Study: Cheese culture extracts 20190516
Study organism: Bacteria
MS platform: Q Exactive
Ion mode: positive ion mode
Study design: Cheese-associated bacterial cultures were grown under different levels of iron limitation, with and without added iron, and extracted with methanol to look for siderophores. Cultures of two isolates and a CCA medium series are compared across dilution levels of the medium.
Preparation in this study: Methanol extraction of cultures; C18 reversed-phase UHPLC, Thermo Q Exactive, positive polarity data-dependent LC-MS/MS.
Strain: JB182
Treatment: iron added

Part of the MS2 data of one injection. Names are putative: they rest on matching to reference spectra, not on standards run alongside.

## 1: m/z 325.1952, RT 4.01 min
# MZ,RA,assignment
325.195,0.382,C17H29N2O2S+ (precursor)
308.168,0.073,C17H26NO2S+ (NH3 lost)
292.215,0.069,
291.208,0.065,C17H27N2O2+ (H2S lost)
280.174,0.065,C16H26NOS+ (CH3NO lost)
264.179,1.000,C16H26NS+ (CH3NO2 lost)
263.176,0.077,C15H23N2O2+ (C2H6S lost)
262.163,0.251,C16H24NS+ (CH5NO2 lost)
247.218,0.120,C16H27N2+ (CH2O2S lost)
246.185,0.022,
246.046,0.023,
245.202,0.097,C16H25N2+ (CH4O2S lost)
232.207,0.060,C16H26N+ (CH3NO2S lost)
231.198,0.028,
230.191,0.133,C16H24N+ (CH5NO2S lost)
220.207,0.100,C15H26N+
218.191,0.267,C15H24N+
208.116,0.020,
205.182,0.024,
198.131,0.102,C11H20NS+
196.116,0.115,C11H18NS+
194.099,0.039,
190.159,0.034,
188.143,0.028,
177.139,0.020,
176.144,0.038,
174.128,0.044,C12H16N+
165.151,0.034,
164.144,0.037,
163.135,0.022,
162.128,0.052,C11H16N+
150.128,0.022,
134.097,0.020,
130.087,0.058,C6H12NO2+
108.081,0.029,
84.081,0.342,C5H10N+
ID: Level 4: C17H28N2O2S | [M+H]+.

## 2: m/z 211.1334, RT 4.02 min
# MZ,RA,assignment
211.130,0.047,
193.159,0.036,
193.123,0.116,C12H17O2+ (H2O lost)
183.136,0.059,
175.112,0.030,
169.123,0.437,C10H17O2+ (C2H2O lost)
165.128,0.087,C11H17O+ (CH2O2 lost)
151.112,0.112,C10H15O+ (C2H4O2 lost)
147.117,0.060,C11H15+ (CH2O2 + H2O lost)
141.128,1.000,C9H17O+ (C3H2O2 lost)
133.102,0.124,C10H13+ (C2H6O3 lost)
123.117,0.058,C9H15+ (C3H4O3 lost)
123.081,0.046,C8H11O+ (C4H8O2 lost)
119.086,0.035,
113.060,0.102,C6H9O2+ (C6H10O lost)
109.102,0.064,C8H13+
109.065,0.033,
107.086,0.056,C8H11+
105.070,0.049,C8H9+
99.081,0.406,C6H11O+
99.044,0.028,
98.060,0.032,
95.086,0.122,C7H11+
95.049,0.044,C6H7O+
93.070,0.036,
91.054,0.040,C7H7+
86.097,0.119,
85.065,0.029,
83.049,0.042,C5H7O+
81.070,0.144,C6H9+
79.055,0.027,
71.086,0.417,C5H11+
71.050,0.085,C4H7O+
70.066,0.074,
69.070,0.040,
67.055,0.127,C5H7+
ID: Formula only (level 4): ion C12H19O3+; adduct uncertain.

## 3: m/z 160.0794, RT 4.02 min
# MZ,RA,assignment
160.079,1.000,C7H14NOS+ (precursor)
132.102,0.019,
114.092,0.100,C6H12NO+ (CH2S lost)
86.097,0.084,C5H12N+ (C2H2OS lost)
85.065,0.405,C5H9O+ (C2H5NS lost)
83.049,0.012,
57.070,0.288,C4H9+
ID: Best ion formula, uncertain: C7H14NOS+.

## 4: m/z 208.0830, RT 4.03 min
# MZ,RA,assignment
203.060,0.068,
185.049,0.051,
184.970,0.021,
180.081,0.011,
167.013,0.012,
162.056,0.019,
160.079,1.000,C7H14NOS+ (CH4S lost)
151.039,0.017,
149.060,0.019,
143.997,0.066,
132.045,0.036,
129.025,0.058,
128.107,0.015,
125.987,0.021,
124.025,0.108,C3H10NS2+ (C5H8O lost)
120.981,0.018,
114.091,0.030,
106.999,0.375,C3H7S2+
102.970,0.029,
86.097,0.014,
85.065,0.113,C5H9O+
84.960,0.133,
83.049,0.056,C5H7O+
78.967,0.065,CH3S2+
57.070,0.150,C4H9+
56.965,0.031,
ID: Likely formula C8H17NOS2 ([M+H]+, ion C8H18NOS2+). Likely class: Fatty Acyls.

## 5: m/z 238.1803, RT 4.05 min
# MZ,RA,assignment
238.180,1.000,C14H24NO2+ (precursor)
221.154,0.380,C14H21O2+ (NH3 lost)
220.171,0.086,C14H22NO+ (H2O lost)
193.159,0.131,C13H21O+ (CH3NO lost)
178.159,0.722,C12H20N+ (C2H4O2 lost)
175.149,0.074,C13H19+ (CH5NO2 lost)
161.133,0.412,C12H17+ (C2H7NO2 lost)
151.076,0.077,C9H11O2+ (C5H13N lost)
142.123,0.277,C8H16NO+ (C6H8O lost)
140.107,0.120,C8H14NO+ (C6H10O lost)
138.050,0.217,
133.102,0.177,C10H13+
128.071,0.201,C6H10NO2+
125.060,0.086,C7H9O2+
123.080,0.191,C8H11O+
121.065,0.076,C8H9O+
120.996,0.071,
119.086,0.393,C9H11+
114.055,0.080,C5H8NO2+
113.060,0.155,C6H9O2+
109.101,0.285,C8H13+
107.086,0.141,C8H11+
105.070,0.185,C8H9+
99.081,0.088,C6H11O+
97.065,0.095,C6H9O+
95.086,0.328,C7H11+
93.070,0.267,C7H9+
91.054,0.368,C7H7+
88.040,0.492,C3H6NO2+
83.086,0.085,C6H11+
81.070,0.189,C6H9+
79.055,0.253,C6H7+
71.086,0.079,C5H11+
70.066,0.101,C4H8N+
69.070,0.082,C5H9+
67.055,0.338,C5H7+
ID: Ion formula C14H24NO2+; adduct and structure open.

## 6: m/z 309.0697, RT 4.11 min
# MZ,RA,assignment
309.070,0.346,C17H13N2O2S+ (precursor)
280.043,0.030,
276.090,0.058,
266.064,1.000,C16H12NOS+ (HNCO lost)
265.056,0.021,
252.049,0.021,
239.053,0.289,C15H11OS+ (C2H2N2O lost)
233.084,0.026,
226.032,0.034,
225.037,0.014,
220.076,0.062,C15H10NO+ (C2H3NOS lost)
197.042,0.019,
182.060,0.030,
154.066,0.011,
ID: Ion formula C17H13N2O2S+; adduct and structure open.

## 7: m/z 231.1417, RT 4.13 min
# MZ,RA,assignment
231.141,0.084,C12H23O2S+ (precursor)
171.138,0.113,C10H19O2+ (C2H4S lost)
153.128,0.632,C10H17O+ (C2H6OS lost)
143.089,0.081,C8H15S+ (C4H8O2 lost)
135.117,1.000,C10H15+ (C2H8O2S lost)
129.091,0.011,
125.133,0.015,
115.075,0.043,C6H11O2+
111.117,0.184,C8H15+
111.081,0.106,C7H11O+
109.101,0.143,C8H13+
107.086,0.370,C8H11+
101.060,0.033,
99.081,0.013,
97.065,0.372,C6H9O+
95.086,0.277,C7H11+
93.070,0.307,C7H9+
87.081,0.016,
87.026,0.027,
85.065,0.017,
83.086,0.187,C6H11+
83.049,0.057,C5H7O+
81.070,0.199,C6H9+
79.054,0.101,C6H7+
73.065,0.021,
73.029,0.069,C3H5O2+
71.086,0.036,
71.050,0.082,C4H7O+
69.070,0.813,C5H9+
69.034,0.015,
67.055,0.076,C5H7+
61.011,0.509,C2H5S+
59.050,0.020,
57.070,0.091,C4H9+
57.034,0.076,C3H5O+
55.055,0.072,C4H7+
ID: Ion formula C12H23O2S+; adduct and structure open.

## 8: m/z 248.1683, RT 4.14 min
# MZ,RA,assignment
248.168,0.031,C12H26NO2S+ (precursor)
231.142,1.000,C12H23O2S+ (NH3 lost)
171.138,0.205,C10H19O2+ (C2H7NS lost)
153.128,0.867,C10H17O+ (C2H9NOS lost)
143.089,0.069,C8H15S+
135.117,0.735,C10H15+
129.091,0.011,
125.133,0.017,
115.076,0.031,
111.117,0.089,C8H15+
111.081,0.064,C7H11O+
109.101,0.076,C8H13+
107.086,0.139,C8H11+
101.060,0.026,
97.065,0.178,C6H9O+
95.086,0.129,C7H11+
93.070,0.115,C7H9+
87.081,0.013,
83.086,0.074,C6H11+
83.049,0.031,
81.070,0.109,C6H9+
79.054,0.031,
73.029,0.025,
71.086,0.022,
71.050,0.044,C4H7O+
69.070,0.297,C5H9+
67.055,0.026,
61.011,0.260,C2H5S+
57.070,0.043,C4H9+
57.034,0.028,
55.055,0.023,
ID: Ion formula C12H26NO2S+; adduct and structure open.

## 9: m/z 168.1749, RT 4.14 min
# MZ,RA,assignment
168.175,1.000,C11H22N+ (precursor)
144.982,0.022,
126.972,0.017,
120.981,0.032,
109.101,0.087,C8H13+ (C3H9N lost)
107.085,0.014,
102.970,0.019,
98.060,0.015,
95.086,0.257,C7H11+ (C4H11N lost)
85.963,0.021,
85.065,0.012,
84.960,0.076,
84.081,0.045,C5H10N+ (C6H12 lost)
84.045,0.035,
83.086,0.167,C6H11+ (C5H11N lost)
81.070,0.121,C6H9+ (C5H13N lost)
70.065,0.056,C4H8N+ (C7H14 lost)
69.070,0.289,C5H9+ (C6H13N lost)
67.055,0.097,C5H7+
62.942,0.008,
57.070,0.019,C4H9+
56.965,0.016,
56.050,0.081,C3H6N+
55.055,0.092,C4H7+
ID: Ion formula C11H22N+; adduct and structure open.

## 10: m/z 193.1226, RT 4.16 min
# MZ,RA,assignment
193.122,0.350,C12H17O2+ (precursor)
175.149,0.122,
175.112,0.191,C12H15O+ (H2O lost)
165.128,0.041,C11H17O+ (CO lost)
157.102,0.030,
151.112,0.052,C10H15O+ (C2H2O lost)
151.075,0.051,C9H11O2+ (C3H6 lost)
147.117,0.266,C11H15+ (CH2O2 lost)
147.081,0.027,
137.097,0.047,C9H13O+ (C3H4O lost)
137.060,0.069,C8H9O2+ (C4H8 lost)
135.117,0.090,C10H15+ (C2H2O2 lost)
135.081,0.024,
133.101,1.000,C10H13+ (C2H4O2 lost)
133.065,0.059,C9H9O+ (C3H8O lost)
131.086,0.044,C10H11+ (C2H6O2 lost)
123.081,0.025,
123.044,0.054,C7H7O2+ (C5H10 lost)
121.101,0.033,
119.086,0.227,C9H11+ (C3H6O2 lost)
111.081,0.024,
109.101,0.038,
109.065,0.057,C7H9O+ (C5H8O lost)
107.086,0.055,C8H11+ (C4H6O2 lost)
105.070,0.329,C8H9+ (C4H8O2 lost)
95.086,0.060,C7H11+ (C5H6O2 lost)
95.049,0.089,C6H7O+ (C6H10O lost)
93.070,0.073,C7H9+
91.054,0.179,C7H7+
81.070,0.081,C6H9+
79.055,0.044,C6H7+
71.050,0.029,
69.071,0.032,
67.055,0.034,
57.070,0.036,
55.055,0.034,
ID: Ion formula C12H17O2+; adduct and structure open.
Structure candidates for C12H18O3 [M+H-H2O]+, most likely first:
Jasmonic acid, CCC=CCC1C(=O)CCC1CC(=O)O 14%
not listed 86%

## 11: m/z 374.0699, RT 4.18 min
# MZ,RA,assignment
374.070,0.013,C18H16NO6S+ (precursor)
314.048,0.017,
270.077,0.020,
269.069,0.022,
268.063,0.011,
251.037,0.033,
241.051,0.018,
219.011,0.011,
191.016,0.087,C10H7O2S+
142.050,1.000,C6H8NO3+
124.040,0.212,C6H6NO2+
96.044,0.020,
95.013,0.126,C5H3O2+
80.050,0.020,
56.050,0.032,
ID: Formula only (level 4): C18H15NO6S, [M+H]+.

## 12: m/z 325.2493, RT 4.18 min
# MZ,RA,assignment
325.249,0.495,C18H33N2O3+ (precursor)
307.187,0.029,
306.029,0.022,
290.212,0.029,
279.244,0.430,C17H31N2O+ (CH2O2 lost)
262.217,0.027,
261.233,0.231,C17H29N2+ (CH2O2 + H2O lost)
244.206,0.049,C17H26N+ (CH7NO3 lost)
210.186,0.029,
198.185,0.092,C12H24NO+
196.170,0.071,C12H22NO+
130.087,0.265,C6H12NO2+
129.102,0.023,
121.102,0.022,
112.990,0.018,
109.102,0.022,
107.086,0.019,
98.060,0.141,C5H8NO+
84.081,1.000,C5H10N+
82.065,0.761,C5H8N+
78.053,0.021,
ID: Ion formula C18H33N2O3+; adduct and structure open.

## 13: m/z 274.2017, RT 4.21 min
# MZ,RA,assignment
274.202,0.319,C14H28NO4+ (precursor)
232.930,0.020,
229.135,0.016,
228.196,0.030,
193.177,0.013,
134.923,0.011,
120.066,0.057,C4H10NO3+
102.055,0.122,C4H8NO2+
87.961,0.011,
84.044,0.019,
81.070,0.017,
76.022,0.021,
74.060,0.088,C3H8NO+
74.024,0.034,
56.050,1.000,C3H6N+
ID: Likely formula C14H27NO4 ([M+H]+, ion C14H28NO4+).
Structure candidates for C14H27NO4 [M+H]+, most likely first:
CCCCCCCCCC(=O)OCCC(N)C(=O)O (in silico) 16%
not listed 84%

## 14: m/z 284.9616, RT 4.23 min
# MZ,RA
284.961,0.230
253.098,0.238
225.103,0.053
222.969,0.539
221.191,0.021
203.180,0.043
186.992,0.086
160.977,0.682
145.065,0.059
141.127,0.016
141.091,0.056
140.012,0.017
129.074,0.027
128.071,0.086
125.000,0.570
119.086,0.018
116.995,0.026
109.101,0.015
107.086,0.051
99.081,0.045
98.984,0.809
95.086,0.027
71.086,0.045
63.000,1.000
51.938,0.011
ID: [M+H]+ of Tris(2-chloroethyl) phosphate (C6H12Cl3O4P); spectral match. O=P(OCCCl)(OCCCl)OCCCl

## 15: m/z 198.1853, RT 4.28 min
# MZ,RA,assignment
198.185,1.000,C12H24NO+ (precursor)
181.159,0.600,C12H21O+ (NH3 lost)
180.147,0.078,
163.148,0.963,C12H19+ (H2O + NH3 lost)
156.175,0.089,C10H22N+ (C2H2O lost)
142.123,0.066,C8H16NO+ (C4H8 lost)
139.149,0.081,C10H19+ (C2H5NO lost)
139.112,0.055,C9H15O+ (C3H9N lost)
135.117,0.109,C10H15+ (C2H9NO lost)
128.107,0.129,C7H14NO+ (C5H10 lost)
125.096,0.146,C8H13O+ (C4H11N lost)
123.117,0.117,C9H15+ (C3H9NO lost)
121.101,0.245,C9H13+ (C3H11NO lost)
114.092,0.271,C6H12NO+ (C6H12 lost)
111.081,0.254,C7H11O+ (C5H13N lost)
109.101,0.120,C8H13+ (C4H11NO lost)
107.086,0.340,C8H11+ (C4H13NO lost)
100.076,0.260,C5H10NO+ (C7H14 lost)
97.101,0.650,C7H13+
97.065,0.248,C6H9O+
95.086,0.267,C7H11+
93.070,0.131,C7H9+
86.060,0.145,C4H8NO+
85.101,0.042,C6H13+
85.065,0.075,C5H9O+
83.086,0.894,C6H11+
83.049,0.055,C5H7O+
81.070,0.379,C6H9+
72.081,0.055,C4H10N+
71.086,0.100,C5H11+
71.050,0.070,C4H7O+
69.070,0.367,C5H9+
67.055,0.079,C5H7+
57.070,0.227,C4H9+
57.034,0.040,C3H5O+
55.055,0.275,C4H7+
ID: Ion formula C12H24NO+; adduct and structure open.

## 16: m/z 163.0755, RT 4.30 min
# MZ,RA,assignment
163.076,0.250,C10H11O2+ (precursor)
145.101,0.020,
135.117,0.034,
135.081,0.037,
121.101,0.020,
119.086,0.020,
117.070,0.012,
107.086,0.030,
107.049,0.059,C7H7O+ (C3H4O lost)
105.034,1.000,C7H5O+ (C3H6O lost)
95.049,0.025,
93.070,0.018,
91.054,0.015,
81.070,0.010,
ID: Ion formula C10H11O2+; adduct and structure open.

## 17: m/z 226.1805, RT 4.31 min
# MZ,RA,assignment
226.181,1.000,C13H24NO2+ (precursor)
208.170,0.542,C13H22NO+ (H2O lost)
198.185,0.028,C12H24NO+ (CO lost)
180.175,0.172,C12H22N+ (CH2O2 lost)
165.127,0.014,
163.148,0.006,
138.091,0.048,C8H12NO+ (C5H12O lost)
137.133,0.014,
137.084,0.008,
124.112,0.010,
123.081,0.007,
121.101,0.005,
110.097,0.052,C7H12N+
109.101,0.008,
109.065,0.009,
107.086,0.009,
97.101,0.009,
95.086,0.020,
93.070,0.006,
83.086,0.036,C6H11+
81.070,0.019,
69.070,0.018,
67.055,0.006,
57.070,0.007,
55.055,0.012,
ID: Likely formula C13H23NO2 ([M+H]+, ion C13H24NO2+).

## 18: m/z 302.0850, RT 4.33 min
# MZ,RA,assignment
302.085,0.168,C16H16NO3S+ (precursor)
285.058,0.014,
255.089,1.000,C15H13NO3+•
254.082,0.098,C15H12NO3+ (CH4S lost)
239.220,0.032,
227.094,0.428,C14H13NO2+•
226.086,0.170,C14H12NO2+ (C2H4OS lost)
226.063,0.016,
225.054,0.013,
212.070,0.018,
211.076,0.110,C14H11O2+ (C2H5NOS lost)
209.060,0.023,
199.063,0.038,
130.086,0.017,
85.084,0.050,
84.081,0.115,C5H10N+
56.050,0.019,
ID: Formula only (level 4): C16H15NO3S, [M+H]+.
